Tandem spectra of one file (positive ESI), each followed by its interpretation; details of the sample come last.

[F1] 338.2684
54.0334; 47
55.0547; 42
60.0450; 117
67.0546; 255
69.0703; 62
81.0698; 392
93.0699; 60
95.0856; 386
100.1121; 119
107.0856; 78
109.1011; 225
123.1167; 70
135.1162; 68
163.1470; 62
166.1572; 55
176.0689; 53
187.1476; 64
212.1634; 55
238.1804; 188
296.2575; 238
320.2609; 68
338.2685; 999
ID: Composition C20H36NO3+; not identified further. RT 6.8 min.
Peak formulas, by exact mass: m/z 54.0334 C3H4N+; m/z 55.0547 C4H7+; m/z 60.0450 C2H6NO+; m/z 67.0546 C5H7+; m/z 69.0703 C5H9+; m/z 81.0698 C6H9+; m/z 93.0699 C7H9+; m/z 95.0856 C7H11+; m/z 100.1121 C6H14N+; m/z 107.0856 C8H11+; m/z 109.1011 C8H13+; m/z 123.1167 C9H15+; m/z 135.1162 C10H15+; m/z 212.1634 C12H22NO2+; m/z 238.1804 C14H24NO2+; m/z 296.2575 C18H34NO2+; m/z 338.2685 C20H36NO3+ (precursor)

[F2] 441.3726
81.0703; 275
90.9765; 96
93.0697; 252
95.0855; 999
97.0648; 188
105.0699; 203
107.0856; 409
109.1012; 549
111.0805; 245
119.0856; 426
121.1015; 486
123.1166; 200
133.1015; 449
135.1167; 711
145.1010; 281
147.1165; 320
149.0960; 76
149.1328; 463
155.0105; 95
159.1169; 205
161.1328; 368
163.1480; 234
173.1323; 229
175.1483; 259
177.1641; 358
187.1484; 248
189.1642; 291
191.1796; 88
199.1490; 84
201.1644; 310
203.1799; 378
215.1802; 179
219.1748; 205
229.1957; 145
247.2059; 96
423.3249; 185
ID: Composition C30H49O2+; not identified further. Class: Prenol lipids. RT 6.8 min.
Peak formulas, by exact mass: m/z 81.0703 C6H9+; m/z 93.0697 C7H9+; m/z 95.0855 C7H11+; m/z 97.0648 C6H9O+; m/z 105.0699 C8H9+; m/z 107.0856 C8H11+; m/z 109.1012 C8H13+; m/z 111.0805 C7H11O+; m/z 119.0856 C9H11+; m/z 121.1015 C9H13+; m/z 123.1166 C9H15+; m/z 133.1015 C10H13+; m/z 135.1167 C10H15+; m/z 145.1010 C11H13+; m/z 147.1165 C11H15+; m/z 149.0960 C10H13O+; m/z 149.1328 C11H17+; m/z 159.1169 C12H15+; m/z 161.1328 C12H17+; m/z 163.1480 C12H19+; m/z 173.1323 C13H17+; m/z 175.1483 C13H19+; m/z 177.1641 C13H21+; m/z 187.1484 C14H19+; m/z 189.1642 C14H21+; m/z 191.1796 C14H23+; m/z 199.1490 C15H19+; m/z 201.1644 C15H21+; m/z 203.1799 C15H23+; m/z 215.1802 C16H23+; m/z 219.1748 C15H23O+; m/z 229.1957 C17H25+; m/z 247.2059 C17H27O+

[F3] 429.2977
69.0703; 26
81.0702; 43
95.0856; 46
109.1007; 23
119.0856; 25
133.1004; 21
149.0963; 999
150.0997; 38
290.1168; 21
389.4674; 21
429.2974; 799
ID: Composition C25H42NaO4+; not identified further. Another ion of the same compound would help confirm this. RT 6.7 min.
Peak formulas, by exact mass: m/z 81.0702 C6H9+; m/z 95.0856 C7H11+; m/z 149.0963 C10H13O+; m/z 429.2974 C25H42NaO4+ (precursor)

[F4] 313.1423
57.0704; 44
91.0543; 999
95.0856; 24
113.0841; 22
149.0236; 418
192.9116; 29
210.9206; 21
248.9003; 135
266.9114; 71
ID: [M+H]+ of C19H20O4: Benzyl butyl phthalate, CCCCOC(=O)c1ccccc1C(=O)OCc1ccccc1, or an isomer much like it. Class: Benzene and substituted derivatives. RT 6.7 min.
Peak formulas, by exact mass: m/z 57.0704 C4H9+; m/z 91.0543 C7H7+; m/z 149.0236 C8H5O3+
Structure candidates for C19H20O4 [M+H]+, most likely first: 0.93 Benzyl butyl phthalate, CCCCOC(=O)c1ccccc1C(=O)OCc1ccccc1; 0.07 something else

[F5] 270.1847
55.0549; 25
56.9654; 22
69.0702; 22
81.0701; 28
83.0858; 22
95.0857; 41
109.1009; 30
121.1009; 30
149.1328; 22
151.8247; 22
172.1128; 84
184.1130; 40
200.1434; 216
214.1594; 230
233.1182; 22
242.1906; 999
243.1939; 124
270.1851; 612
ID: C18H24NO+; most likely C18H23NO as [M+H]+. No structure assigned. RT 6.7 min.
Peak formulas, by exact mass: m/z 95.0857 C7H11+; m/z 172.1128 C12H14N+; m/z 200.1434 C14H18N+; m/z 214.1594 C15H20N+; m/z 242.1906 C17H24N+; m/z 270.1851 C18H24NO+ (precursor)

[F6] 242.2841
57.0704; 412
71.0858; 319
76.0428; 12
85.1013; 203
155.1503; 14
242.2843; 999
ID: Composition C16H36N+; not identified further. Class: Organonitrogen compounds. RT 6.9 min.
Peak formulas, by exact mass: m/z 57.0704 C4H9+; m/z 71.0858 C5H11+; m/z 85.1013 C6H13+; m/z 242.2843 C16H36N+ (precursor)

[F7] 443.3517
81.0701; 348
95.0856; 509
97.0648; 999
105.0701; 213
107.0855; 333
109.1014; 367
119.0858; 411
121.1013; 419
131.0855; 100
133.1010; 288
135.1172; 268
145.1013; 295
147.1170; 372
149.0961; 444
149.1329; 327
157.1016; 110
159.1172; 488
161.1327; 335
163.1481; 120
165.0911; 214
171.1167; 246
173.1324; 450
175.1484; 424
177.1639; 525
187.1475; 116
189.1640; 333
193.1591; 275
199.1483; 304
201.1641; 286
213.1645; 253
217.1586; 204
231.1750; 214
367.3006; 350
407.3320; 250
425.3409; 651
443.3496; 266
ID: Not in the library, but it fragments like 22-Hydoxy-2-hopen-1-one (CC(C)(O)C1CCC2(C)C1CCC1(C)C2CCC2C3(C)C(=O)C=CC(C)(C)C3CCC21C) offset by +1.9793 = +O -CH2. Formula C29H46O3, [M+H]+. The link is tentative. RT 6.7 min.
Peak formulas, by exact mass: m/z 81.0701 C6H9+; m/z 95.0856 C7H11+; m/z 97.0648 C6H9O+; m/z 105.0701 C8H9+; m/z 107.0855 C8H11+; m/z 109.1014 C8H13+; m/z 119.0858 C9H11+; m/z 121.1013 C9H13+; m/z 133.1010 C10H13+; m/z 135.1172 C10H15+; m/z 145.1013 C11H13+; m/z 147.1170 C11H15+; m/z 149.0961 C10H13O+; m/z 149.1329 C11H17+; m/z 159.1172 C12H15+; m/z 161.1327 C12H17+; m/z 163.1481 C12H19+; m/z 171.1167 C13H15+; m/z 173.1324 C13H17+; m/z 175.1484 C13H19+; m/z 177.1639 C13H21+; m/z 187.1475 C14H19+; m/z 189.1640 C14H21+; m/z 193.1591 C13H21O+; m/z 199.1483 C15H19+; m/z 201.1641 C15H21+; m/z 213.1645 C16H21+; m/z 217.1586 C15H21O+; m/z 367.3006 C26H39O+; m/z 407.3320 C29H43O+; m/z 425.3409 C29H45O2+; m/z 443.3496 C29H47O3+ (precursor)

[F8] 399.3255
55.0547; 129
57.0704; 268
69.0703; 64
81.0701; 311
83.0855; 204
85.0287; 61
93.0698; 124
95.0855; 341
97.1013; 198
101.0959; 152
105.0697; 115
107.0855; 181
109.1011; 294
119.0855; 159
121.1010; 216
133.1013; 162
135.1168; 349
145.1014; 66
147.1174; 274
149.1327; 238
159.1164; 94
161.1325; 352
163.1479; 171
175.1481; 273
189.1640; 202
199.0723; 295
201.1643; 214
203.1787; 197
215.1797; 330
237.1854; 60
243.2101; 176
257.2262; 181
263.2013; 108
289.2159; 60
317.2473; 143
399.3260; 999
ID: Composition C27H43O2+; not identified further. Class: Steroids and steroid derivatives. RT 6.7 min.
Peak formulas, by exact mass: m/z 55.0547 C4H7+; m/z 57.0704 C4H9+; m/z 69.0703 C5H9+; m/z 81.0701 C6H9+; m/z 83.0855 C6H11+; m/z 85.0287 C4H5O2+; m/z 93.0698 C7H9+; m/z 95.0855 C7H11+; m/z 97.1013 C7H13+; m/z 101.0959 C6H13O+; m/z 105.0697 C8H9+; m/z 107.0855 C8H11+; m/z 109.1011 C8H13+; m/z 119.0855 C9H11+; m/z 121.1010 C9H13+; m/z 133.1013 C10H13+; m/z 135.1168 C10H15+; m/z 145.1014 C11H13+; m/z 147.1174 C11H15+; m/z 149.1327 C11H17+; m/z 159.1164 C12H15+; m/z 161.1325 C12H17+; m/z 163.1479 C12H19+; m/z 175.1481 C13H19+; m/z 189.1640 C14H21+; m/z 201.1643 C15H21+; m/z 203.1787 C15H23+; m/z 215.1797 C16H23+; m/z 237.1854 C15H25O2+; m/z 243.2101 C18H27+; m/z 257.2262 C19H29+; m/z 263.2013 C17H27O2+; m/z 289.2159 C19H29O2+; m/z 317.2473 C21H33O2+; m/z 399.3260 C27H43O2+ (precursor)
Structure candidates, most likely first: 0.05 3-hydroxy-5-cholestenoic acid, CC(CCCC(C)C1CCC2C3CC=C4CC(O)CCC4(C)C3CCC12C)C(=O)O as [M+H-H2O]+; 0.05 3beta,7beta-Dihydroxy-5beta-cholestan-26-oic acid, CC(CCCC(C)C1CCC2C3C(O)CC4CC(O)CCC4(C)C3CCC12C)C(=O)O as [M+H-2H2O]+; 0.90 something else

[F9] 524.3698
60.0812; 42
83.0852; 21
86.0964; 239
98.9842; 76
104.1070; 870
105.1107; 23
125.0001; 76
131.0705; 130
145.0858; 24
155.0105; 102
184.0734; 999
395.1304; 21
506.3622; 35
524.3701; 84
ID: LPC 18:0, C26H54NO7P, [M+H]+; lysophosphatidylcholine by its class-specific fragments. RT 6.9 min.
Peak formulas, by exact mass: m/z 60.0812 C3H10N+; m/z 86.0964 C5H12N+; m/z 98.9842 H4O4P+; m/z 104.1070 C5H14NO+; m/z 125.0001 C2H6O4P+; m/z 131.0705 C6H11O3+; m/z 155.0105 C3H8O5P+; m/z 184.0734 C5H15NO4P+; m/z 524.3701 C26H55NO7P+ (precursor)

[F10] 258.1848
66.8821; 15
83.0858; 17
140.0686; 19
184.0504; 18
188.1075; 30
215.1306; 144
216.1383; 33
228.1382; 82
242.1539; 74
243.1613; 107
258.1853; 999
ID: Composition C17H24NO+; not identified further. RT 6.8 min.
Peak formulas, by exact mass: m/z 83.0858 C6H11+; m/z 188.1075 C12H14NO+; m/z 215.1306 C14H17NO+•; m/z 216.1383 C14H18NO+; m/z 228.1382 C15H18NO+; m/z 242.1539 C16H20NO+; m/z 243.1613 C16H21NO+•; m/z 258.1853 C17H24NO+ (precursor)

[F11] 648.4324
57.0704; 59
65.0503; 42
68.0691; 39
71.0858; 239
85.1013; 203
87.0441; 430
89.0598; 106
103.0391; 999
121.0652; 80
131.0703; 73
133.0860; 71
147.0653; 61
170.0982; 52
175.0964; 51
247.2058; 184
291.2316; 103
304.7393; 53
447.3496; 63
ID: C33H62NO11+; most likely C33H58O11 as [M+NH4]+. No structure assigned. Class: Phenol ethers. RT 6.9 min.
Peak formulas, by exact mass: m/z 57.0704 C4H9+; m/z 71.0858 C5H11+; m/z 85.1013 C6H13+; m/z 87.0441 C4H7O2+; m/z 89.0598 C4H9O2+; m/z 103.0391 C4H7O3+; m/z 121.0652 C8H9O+; m/z 131.0703 C6H11O3+; m/z 133.0860 C6H13O3+; m/z 147.0653 C6H11O4+; m/z 175.0964 C8H15O4+; m/z 247.2058 C17H27O+; m/z 291.2316 C19H31O2+
Structure candidates for C33H58O11 [M+NH4]+, most likely first: 0.11 CCCCCCCCCc1ccc(OCCOCCOCCOCCOCCOCCOCCOCCOCC(=O)O)cc1 (in silico); 0.05 CCC(C)CCC(CC)c1ccc(OCCOCCOCCOCCOCCOCCOCCOCCOCC(=O)O)cc1; 0.84 something else

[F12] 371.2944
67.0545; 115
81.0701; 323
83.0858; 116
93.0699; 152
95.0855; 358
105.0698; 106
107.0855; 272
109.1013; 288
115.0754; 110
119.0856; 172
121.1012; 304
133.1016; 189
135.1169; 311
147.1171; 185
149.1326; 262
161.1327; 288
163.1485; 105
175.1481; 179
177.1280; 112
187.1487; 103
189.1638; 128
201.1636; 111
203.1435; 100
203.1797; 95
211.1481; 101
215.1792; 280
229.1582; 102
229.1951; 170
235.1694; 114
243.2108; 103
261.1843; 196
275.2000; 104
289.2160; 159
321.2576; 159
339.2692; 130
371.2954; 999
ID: Composition C25H39O2+; not identified further. Class: Steroids and steroid derivatives. RT 6.7 min.
Peak formulas, by exact mass: m/z 67.0545 C5H7+; m/z 81.0701 C6H9+; m/z 83.0858 C6H11+; m/z 93.0699 C7H9+; m/z 95.0855 C7H11+; m/z 105.0698 C8H9+; m/z 107.0855 C8H11+; m/z 109.1013 C8H13+; m/z 115.0754 C6H11O2+; m/z 119.0856 C9H11+; m/z 121.1012 C9H13+; m/z 133.1016 C10H13+; m/z 135.1169 C10H15+; m/z 147.1171 C11H15+; m/z 149.1326 C11H17+; m/z 161.1327 C12H17+; m/z 163.1485 C12H19+; m/z 175.1481 C13H19+; m/z 177.1280 C12H17O+; m/z 187.1487 C14H19+; m/z 189.1638 C14H21+; m/z 201.1636 C15H21+; m/z 203.1435 C14H19O+; m/z 203.1797 C15H23+; m/z 211.1481 C16H19+; m/z 215.1792 C16H23+; m/z 229.1582 C16H21O+; m/z 229.1951 C17H25+; m/z 235.1694 C15H23O2+; m/z 243.2108 C18H27+; m/z 261.1843 C17H25O2+; m/z 275.2000 C18H27O2+; m/z 289.2160 C19H29O2+; m/z 321.2576 C24H33+; m/z 339.2692 C24H35O+; m/z 371.2954 C25H39O2+ (precursor)
